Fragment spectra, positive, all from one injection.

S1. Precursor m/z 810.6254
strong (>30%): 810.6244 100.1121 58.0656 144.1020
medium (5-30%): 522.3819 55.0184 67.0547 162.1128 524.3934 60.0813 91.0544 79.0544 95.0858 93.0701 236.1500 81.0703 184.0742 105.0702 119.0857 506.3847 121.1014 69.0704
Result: Lipid: DGTS 40:7 (C50H83NO7, [M+H]+). Sum composition; the individual chains are not resolved. RT = 337 s.
Fragment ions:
- 810.6244 = precursor
- 524.3934 = C30H54NO6+
- 506.3847 = C30H52NO5+
- 236.1500 = C10H22NO5+
- 162.1128 = C7H16NO3+
- 144.1020 = C7H14NO2+
- 121.1014 = C9H13+
- 119.0857 = C9H11+
- 105.0702 = C8H9+
- 100.1121 = C6H14N+
- 95.0858 = C7H11+
- 93.0701 = C7H9+
- 91.0544 = C7H7+
- 81.0703 = C6H9+
- 79.0544 = C6H7+
- 69.0704 = C5H9+
- 67.0547 = C5H7+
- 58.0656 = C3H8N+
- 55.0184 = C3H3O+

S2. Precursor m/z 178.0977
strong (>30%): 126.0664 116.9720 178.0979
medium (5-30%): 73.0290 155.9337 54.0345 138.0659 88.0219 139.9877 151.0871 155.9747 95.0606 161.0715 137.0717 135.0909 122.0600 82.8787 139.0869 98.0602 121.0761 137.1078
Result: The ion is C9H12N3O+. RT = 385 s.
Fragment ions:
- 178.0979 = precursor
- 161.0715 = C9H9N2O+ (NH3 lost)
- 151.0871 = C8H11N2O+ (HCN lost)
- 139.0869 = C7H11N2O+ (C2HN lost)
- 138.0659 = C6H8N3O+ (C3H4 lost)
- 137.0717 = C7H9N2O+ (C2H3N lost)
- 135.0909 = C8H11N2+ (HNCO lost)
- 126.0664 = C5H8N3O+ (C4H4 lost)
- 122.0600 = C7H8NO+ (C2H4N2 lost)
- 121.0761 = C7H9N2+ (C2H3NO lost)
- 98.0602 = C5H8NO+ (C4H4N2 lost)
- 95.0606 = C5H7N2+ (C4H5NO lost)
- 54.0345 = C3H4N+ (C6H8N2O lost)

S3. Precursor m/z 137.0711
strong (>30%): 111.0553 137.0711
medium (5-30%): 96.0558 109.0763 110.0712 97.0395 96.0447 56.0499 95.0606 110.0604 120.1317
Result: The ion is C7H9N2O+. RT = 440 s.
Fragment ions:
- 137.0711 = precursor
- 111.0553 = C5H7N2O+ (C2H2 lost)
- 110.0604 = C6H8NO+ (HCN lost)
- 109.0763 = C6H9N2+ (CO lost)
- 97.0395 = C4H5N2O+ (C3H4 lost)
- 96.0447 = C5H6NO+ (C2H3N lost)
- 95.0606 = C5H7N2+ (C2H2O lost)
- 56.0499 = C3H6N+ (C4H3NO lost)

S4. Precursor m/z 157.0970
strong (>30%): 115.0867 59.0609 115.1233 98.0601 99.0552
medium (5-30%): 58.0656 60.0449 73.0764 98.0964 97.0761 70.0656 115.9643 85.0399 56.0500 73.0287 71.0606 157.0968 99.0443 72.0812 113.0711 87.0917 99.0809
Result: The ion is C7H13N2O2+. RT = 465 s.
Fragment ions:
- 157.0968 = precursor
- 115.0867 = C5H11N2O+ (C2H2O lost)
- 113.0711 = C5H9N2O+ (C2H4O lost)
- 99.0809 = C6H11O+ (CH2N2O lost)
- 99.0552 = C4H7N2O+ (C3H6O lost)
- 99.0443 = C5H7O2+ (C2H6N2 lost)
- 98.0964 = C6H12N+ (CHNO2 lost)
- 98.0601 = C5H8NO+ (C2H5NO lost)
- 97.0761 = C5H9N2+ (C2H4O2 lost)
- 87.0917 = C4H11N2+ (C3H2O2 lost)
- 85.0399 = C3H5N2O+ (C4H8O lost)
- 73.0764 = C3H9N2+ (C4H4O2 lost)
- 73.0287 = C3H5O2+ (C4H8N2 lost)
- 72.0812 = C4H10N+ (C3H3NO2 lost)
- 71.0606 = C3H7N2+ (C4H6O2 lost)
- 70.0656 = C4H8N+ (C3H5NO2 lost)
- 60.0449 = C2H6NO+ (C5H7NO lost)
- 59.0609 = C2H7N2+ (C5H6O2 lost)
- 58.0656 = C3H8N+ (C4H5NO2 lost)
- 56.0500 = C3H6N+ (C4H7NO2 lost)

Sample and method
Source given for the study: environmental samples
Mass spectrometer: Q Exactive
Preparation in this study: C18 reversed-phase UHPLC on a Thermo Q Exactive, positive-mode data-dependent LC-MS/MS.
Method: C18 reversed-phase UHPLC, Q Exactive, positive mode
Dataset: EMP 500 Metabolomics
